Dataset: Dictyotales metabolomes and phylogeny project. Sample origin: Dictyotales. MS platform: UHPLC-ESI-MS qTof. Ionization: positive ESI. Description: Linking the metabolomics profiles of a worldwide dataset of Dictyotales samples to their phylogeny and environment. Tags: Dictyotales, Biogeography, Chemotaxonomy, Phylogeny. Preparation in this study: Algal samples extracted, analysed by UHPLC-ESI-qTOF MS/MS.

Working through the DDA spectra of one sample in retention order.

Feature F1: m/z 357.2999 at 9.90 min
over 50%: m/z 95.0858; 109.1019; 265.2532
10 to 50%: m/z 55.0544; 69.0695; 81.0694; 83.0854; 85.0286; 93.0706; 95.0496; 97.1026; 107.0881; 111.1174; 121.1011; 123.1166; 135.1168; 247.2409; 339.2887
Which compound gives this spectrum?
Tentative: MG 18:1 (C21H40O4, [M+H]+).
Annotated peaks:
  339.2887 C21H39O3+
  265.2532 C18H33O+
  247.2409 C18H31+
  135.1168 C10H15+
  123.1166 C9H15+
  121.1011 C9H13+
  111.1174 C8H15+
  109.1019 C8H13+
  95.0858 C7H11+
  93.0706 C7H9+
  83.0854 C6H11+
  81.0694 C6H9+
  69.0695 C5H9+
  55.0544 C4H7+

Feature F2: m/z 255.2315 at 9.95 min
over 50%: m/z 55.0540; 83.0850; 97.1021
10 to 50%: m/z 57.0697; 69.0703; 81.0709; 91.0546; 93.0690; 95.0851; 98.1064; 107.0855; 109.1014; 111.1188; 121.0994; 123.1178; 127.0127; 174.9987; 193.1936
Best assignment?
The ion is C16H31O2+. Confidence 0.99.
Annotated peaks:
  123.1178 C9H15+
  109.1014 C8H13+
  107.0855 C8H11+
  97.1021 C7H13+
  95.0851 C7H11+
  93.0690 C7H9+
  91.0546 C7H7+
  83.0850 C6H11+
  69.0703 C5H9+
  57.0697 C4H9+
  55.0540 C4H7+

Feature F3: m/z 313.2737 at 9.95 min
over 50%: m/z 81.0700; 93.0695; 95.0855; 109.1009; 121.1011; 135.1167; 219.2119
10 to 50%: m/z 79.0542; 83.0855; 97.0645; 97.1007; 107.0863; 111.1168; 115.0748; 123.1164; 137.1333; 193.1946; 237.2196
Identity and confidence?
The ion is C19H37O3+. Confidence 1.00.
Annotated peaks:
  219.2119 C16H27+
  193.1946 C14H25+
  137.1333 C10H17+
  135.1167 C10H15+
  123.1164 C9H15+
  121.1011 C9H13+
  115.0748 C6H11O2+
  111.1168 C8H15+
  109.1009 C8H13+
  107.0863 C8H11+
  97.1007 C7H13+
  97.0645 C6H9O+
  95.0855 C7H11+
  93.0695 C7H9+
  83.0855 C6H11+
  81.0700 C6H9+
  79.0542 C6H7+

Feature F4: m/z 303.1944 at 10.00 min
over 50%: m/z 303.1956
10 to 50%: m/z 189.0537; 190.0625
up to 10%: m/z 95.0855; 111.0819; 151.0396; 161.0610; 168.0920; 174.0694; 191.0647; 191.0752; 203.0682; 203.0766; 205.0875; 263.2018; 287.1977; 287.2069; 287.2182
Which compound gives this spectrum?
The ion is C19H27O3+. Confidence 0.95.
Annotated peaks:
  303.1956 C19H27O3+ (precursor)
  190.0625 C11H10O3+•
  189.0537 C11H9O3+
  151.0396 C8H7O3+
  95.0855 C7H11+
Ranked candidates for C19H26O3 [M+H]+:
  3-butyl-7-hydroxy-4-methyl-6-pentylchromen-2-one, CCCCCc1cc2c(C)c(CCCC)c(=O)oc2cc1O 12%
  3-butyl-7-hydroxy-4-methyl-6-(3-methylbutyl)chromen-2-one, CCCCc1c(C)c2cc(CCC(C)C)c(O)cc2oc1=O 4%
  other 84%

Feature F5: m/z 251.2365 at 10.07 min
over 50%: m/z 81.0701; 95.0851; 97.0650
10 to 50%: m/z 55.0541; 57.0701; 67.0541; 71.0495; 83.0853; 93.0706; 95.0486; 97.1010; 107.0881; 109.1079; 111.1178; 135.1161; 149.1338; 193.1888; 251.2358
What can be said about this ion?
The ion is C17H31O+. Confidence 1.00.
Annotated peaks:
  251.2358 C17H31O+ (precursor)
  135.1161 C10H15+
  97.1010 C7H13+
  97.0650 C6H9O+
  95.0851 C7H11+
  95.0486 C6H7O+
  93.0706 C7H9+
  83.0853 C6H11+
  81.0701 C6H9+
  71.0495 C4H7O+
  67.0541 C5H7+
  57.0701 C4H9+
  55.0541 C4H7+
Ranked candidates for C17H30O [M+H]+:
  heptadeca-3,5-dien-2-one, CCCCCCCCCCCC=CC=CC(C)=O 8%
  heptadeca-1,3,5-trien-1-ol, CCCCCCCCCCCC=CC=CC=CO 7%
  heptadec-4-en-1-yn-3-ol, C#CC(O)C=CCCCCCCCCCCCC 4%
  other 81%

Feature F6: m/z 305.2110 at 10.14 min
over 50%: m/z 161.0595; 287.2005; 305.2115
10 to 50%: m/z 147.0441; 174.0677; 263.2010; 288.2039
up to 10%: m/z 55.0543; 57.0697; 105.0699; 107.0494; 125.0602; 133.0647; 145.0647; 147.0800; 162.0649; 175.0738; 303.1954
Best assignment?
The ion is C19H29O3+. Confidence 1.00.
Annotated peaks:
  305.2115 C19H29O3+ (precursor)
  287.2005 C19H27O2+
  263.2010 C17H27O2+
  174.0677 C11H10O2+•
  161.0595 C10H9O2+
  147.0800 C10H11O+
  147.0441 C9H7O2+
  145.0647 C10H9O+
  133.0647 C9H9O+
  125.0602 C7H9O2+
  107.0494 C7H7O+
  105.0699 C8H9+
  57.0697 C4H9+
  55.0543 C4H7+

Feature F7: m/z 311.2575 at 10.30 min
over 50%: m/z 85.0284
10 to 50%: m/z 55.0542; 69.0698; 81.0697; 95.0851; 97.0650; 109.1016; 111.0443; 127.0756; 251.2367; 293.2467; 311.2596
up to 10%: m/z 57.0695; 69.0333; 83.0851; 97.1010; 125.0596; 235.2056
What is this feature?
The ion is C19H35O3+. Confidence 1.00.
Annotated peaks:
  311.2596 C19H35O3+ (precursor)
  293.2467 C19H33O2+
  251.2367 C17H31O+
  235.2056 C16H27O+
  127.0756 C7H11O2+
  125.0596 C7H9O2+
  111.0443 C6H7O2+
  109.1016 C8H13+
  97.1010 C7H13+
  97.0650 C6H9O+
  95.0851 C7H11+
  85.0284 C4H5O2+
  83.0851 C6H11+
  81.0697 C6H9+
  69.0698 C5H9+
  69.0333 C4H5O+
  57.0695 C4H9+
  55.0542 C4H7+

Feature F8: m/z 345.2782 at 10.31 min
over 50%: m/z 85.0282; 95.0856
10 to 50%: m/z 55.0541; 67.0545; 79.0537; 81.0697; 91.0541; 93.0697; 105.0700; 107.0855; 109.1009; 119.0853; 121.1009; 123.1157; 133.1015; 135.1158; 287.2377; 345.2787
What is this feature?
Best ion formula, uncertain: C23H37O2+. Confidence 0.72.
Annotated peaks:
  345.2787 C23H37O2+ (precursor)
  287.2377 C20H31O+
  133.1015 C10H13+
  121.1009 C9H13+
  119.0853 C9H11+
  109.1009 C8H13+
  107.0855 C8H11+
  105.0700 C8H9+
  95.0856 C7H11+
  93.0697 C7H9+
  91.0541 C7H7+
  85.0282 C4H5O2+
  81.0697 C6H9+
  79.0537 C6H7+
  67.0545 C5H7+
  55.0541 C4H7+

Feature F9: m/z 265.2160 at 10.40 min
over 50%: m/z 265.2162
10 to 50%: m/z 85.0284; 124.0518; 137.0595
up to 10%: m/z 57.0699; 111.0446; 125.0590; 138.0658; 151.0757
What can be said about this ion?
The ion is C17H29O2+. Confidence 0.96.
Annotated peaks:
  265.2162 C17H29O2+ (precursor)
  151.0757 C9H11O2+
  137.0595 C8H9O2+
  125.0590 C7H9O2+
  124.0518 C7H8O2+•
  111.0446 C6H7O2+
  85.0284 C4H5O2+

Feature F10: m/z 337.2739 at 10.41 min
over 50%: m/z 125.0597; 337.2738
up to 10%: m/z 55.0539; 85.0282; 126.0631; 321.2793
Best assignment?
Level 4: C21H37O3+.
Annotated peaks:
  337.2738 C21H37O3+ (precursor)
  125.0597 C7H9O2+
  85.0282 C4H5O2+

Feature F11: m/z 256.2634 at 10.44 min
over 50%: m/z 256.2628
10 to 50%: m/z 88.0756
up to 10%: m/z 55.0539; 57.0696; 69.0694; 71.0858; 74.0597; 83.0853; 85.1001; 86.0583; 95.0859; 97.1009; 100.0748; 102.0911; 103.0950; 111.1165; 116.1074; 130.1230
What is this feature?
Neutral formula C16H33NO ([M+H]+); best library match Palmitamide, SMILES C(CCCCCCCCCCCC)CCC(N)=O. The spectrum does not place double bonds or branches.
Annotated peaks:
  256.2628 C16H34NO+ (precursor)
  130.1230 C7H16NO+
  116.1074 C6H14NO+
  102.0911 C5H12NO+
  100.0748 C5H10NO+
  97.1009 C7H13+
  95.0859 C7H11+
  88.0756 C4H10NO+
  83.0853 C6H11+
  74.0597 C3H8NO+
  71.0858 C5H11+
  69.0694 C5H9+
  57.0696 C4H9+
  55.0539 C4H7+

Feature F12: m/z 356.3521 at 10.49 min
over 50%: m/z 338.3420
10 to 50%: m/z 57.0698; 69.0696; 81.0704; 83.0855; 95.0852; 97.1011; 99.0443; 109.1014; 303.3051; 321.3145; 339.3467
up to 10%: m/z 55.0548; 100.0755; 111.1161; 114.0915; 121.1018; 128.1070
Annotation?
The ion is C22H46NO2+. Likely class: Fatty Acyls. Confidence 1.00.
Annotated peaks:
  338.3420 C22H44NO+
  321.3145 C22H41O+
  303.3051 C22H39+
  128.1070 C7H14NO+
  121.1018 C9H13+
  114.0915 C6H12NO+
  111.1161 C8H15+
  109.1014 C8H13+
  100.0755 C5H10NO+
  99.0443 C5H7O2+
  97.1011 C7H13+
  95.0852 C7H11+
  83.0855 C6H11+
  81.0704 C6H9+
  69.0696 C5H9+
  57.0698 C4H9+
  55.0548 C4H7+

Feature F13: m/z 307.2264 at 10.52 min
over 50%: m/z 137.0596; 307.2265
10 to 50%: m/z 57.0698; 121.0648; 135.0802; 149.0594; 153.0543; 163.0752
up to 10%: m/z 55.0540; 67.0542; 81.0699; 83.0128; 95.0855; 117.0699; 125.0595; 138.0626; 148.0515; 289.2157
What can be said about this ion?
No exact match. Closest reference: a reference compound, CCCCCCCCCCCC(=O)c1c(O)cccc1O ([M+H]+ 293.2111), shifted by +14.0157 (+CH2). Likely C19H30O3, observed as [M+H]+. The scaffold is a hypothesis.
Annotated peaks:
  307.2265 C19H31O3+ (precursor)
  163.0752 C10H11O2+
  153.0543 C8H9O3+
  149.0594 C9H9O2+
  137.0596 C8H9O2+
  135.0802 C9H11O+
  125.0595 C7H9O2+
  121.0648 C8H9O+
  117.0699 C9H9+

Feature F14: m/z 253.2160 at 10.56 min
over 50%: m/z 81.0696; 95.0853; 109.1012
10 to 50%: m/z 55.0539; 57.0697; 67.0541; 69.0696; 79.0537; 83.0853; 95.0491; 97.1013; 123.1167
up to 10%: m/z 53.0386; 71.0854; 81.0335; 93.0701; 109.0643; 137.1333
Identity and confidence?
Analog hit: FA 20:2;O | [M+H-H2O]+ | delta -54.0470 | -C4H6. That gives C16H29O2+. The scaffold is a hypothesis.
Annotated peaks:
  137.1333 C10H17+
  123.1167 C9H15+
  109.1012 C8H13+
  97.1013 C7H13+
  95.0853 C7H11+
  93.0701 C7H9+
  83.0853 C6H11+
  81.0696 C6H9+
  79.0537 C6H7+
  71.0854 C5H11+
  69.0696 C5H9+
  67.0541 C5H7+
  57.0697 C4H9+
  55.0539 C4H7+
  53.0386 C4H5+

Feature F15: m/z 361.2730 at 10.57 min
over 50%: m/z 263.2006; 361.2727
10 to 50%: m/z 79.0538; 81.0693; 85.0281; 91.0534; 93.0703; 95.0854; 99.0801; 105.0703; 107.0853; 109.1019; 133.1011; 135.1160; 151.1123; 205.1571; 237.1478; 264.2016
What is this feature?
The ion is C23H37O3+. Confidence 0.99.
Annotated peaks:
  361.2727 C23H37O3+ (precursor)
  263.2006 C17H27O2+
  237.1478 C14H21O3+
  151.1123 C10H15O+
  135.1160 C10H15+
  133.1011 C10H13+
  109.1019 C8H13+
  107.0853 C8H11+
  105.0703 C8H9+
  99.0801 C6H11O+
  95.0854 C7H11+
  93.0703 C7H9+
  91.0534 C7H7+
  85.0281 C4H5O2+
  81.0693 C6H9+
  79.0538 C6H7+

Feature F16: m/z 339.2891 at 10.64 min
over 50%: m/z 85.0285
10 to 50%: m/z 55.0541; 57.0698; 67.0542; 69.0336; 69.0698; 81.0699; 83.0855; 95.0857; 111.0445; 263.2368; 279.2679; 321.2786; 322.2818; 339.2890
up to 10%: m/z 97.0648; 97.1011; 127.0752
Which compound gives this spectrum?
The ion is C21H39O3+. Confidence 1.00.
Annotated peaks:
  339.2890 C21H39O3+ (precursor)
  321.2786 C21H37O2+
  279.2679 C19H35O+
  263.2368 C18H31O+
  127.0752 C7H11O2+
  111.0445 C6H7O2+
  97.1011 C7H13+
  97.0648 C6H9O+
  95.0857 C7H11+
  85.0285 C4H5O2+
  83.0855 C6H11+
  81.0699 C6H9+
  69.0698 C5H9+
  69.0336 C4H5O+
  67.0542 C5H7+
  57.0698 C4H9+
  55.0541 C4H7+

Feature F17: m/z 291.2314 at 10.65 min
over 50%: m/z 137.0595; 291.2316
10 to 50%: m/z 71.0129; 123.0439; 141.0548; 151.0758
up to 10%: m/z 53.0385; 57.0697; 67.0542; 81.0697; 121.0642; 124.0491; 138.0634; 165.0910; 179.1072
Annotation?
The ion is C19H31O2+. Confidence 0.93.
Annotated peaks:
  291.2316 C19H31O2+ (precursor)
  165.0910 C10H13O2+
  151.0758 C9H11O2+
  137.0595 C8H9O2+
  123.0439 C7H7O2+
  71.0129 C3H3O2+
  67.0542 C5H7+

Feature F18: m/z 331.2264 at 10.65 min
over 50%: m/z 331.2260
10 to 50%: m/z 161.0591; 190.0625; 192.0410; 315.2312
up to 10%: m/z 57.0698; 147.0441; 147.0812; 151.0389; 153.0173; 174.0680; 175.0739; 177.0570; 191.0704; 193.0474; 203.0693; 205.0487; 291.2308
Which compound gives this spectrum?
C21H31O3+; most likely C21H30O3 as [M+H]+. No structure assigned. Confidence 0.90.
Annotated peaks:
  331.2260 C21H31O3+ (precursor)
  203.0693 C12H11O3+
  191.0704 C11H11O3+
  190.0625 C11H10O3+•
  174.0680 C11H10O2+•
  161.0591 C10H9O2+
  151.0389 C8H7O3+
  147.0812 C10H11O+
  147.0441 C9H7O2+
  57.0698 C4H9+
Ranked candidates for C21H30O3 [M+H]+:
  7-methoxy-2-undecylchromen-4-one, CCCCCCCCCCCc1cc(=O)c2ccc(OC)cc2o1 30%
  6-methoxy-2-undecylchromen-4-one, CCCCCCCCCCCc1cc(=O)c2cc(OC)ccc2o1 14%
  other 56%

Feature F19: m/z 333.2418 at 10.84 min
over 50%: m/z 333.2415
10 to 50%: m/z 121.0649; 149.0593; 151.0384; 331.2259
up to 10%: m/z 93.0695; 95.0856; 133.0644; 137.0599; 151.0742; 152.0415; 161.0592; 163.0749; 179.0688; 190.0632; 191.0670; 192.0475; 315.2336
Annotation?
The ion is C21H33O3+. Confidence 0.99.
Annotated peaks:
  333.2415 C21H33O3+ (precursor)
  315.2336 C21H31O2+
  163.0749 C10H11O2+
  161.0592 C10H9O2+
  151.0384 C8H7O3+
  149.0593 C9H9O2+
  137.0599 C8H9O2+
  133.0644 C9H9O+
  121.0649 C8H9O+
  95.0856 C7H11+
  93.0695 C7H9+

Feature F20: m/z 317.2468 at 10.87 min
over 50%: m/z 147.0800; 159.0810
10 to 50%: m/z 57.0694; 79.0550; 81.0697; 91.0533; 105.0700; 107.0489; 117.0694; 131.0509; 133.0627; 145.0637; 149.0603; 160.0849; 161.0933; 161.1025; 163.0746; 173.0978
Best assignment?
The ion is C21H33O2+. Confidence 0.99.
Annotated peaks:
  163.0746 C10H11O2+
  159.0810 C11H11O+
  149.0603 C9H9O2+
  147.0800 C10H11O+
  117.0694 C9H9+
  107.0489 C7H7O+
  105.0700 C8H9+
  91.0533 C7H7+
  81.0697 C6H9+
  79.0550 C6H7+
  57.0694 C4H9+
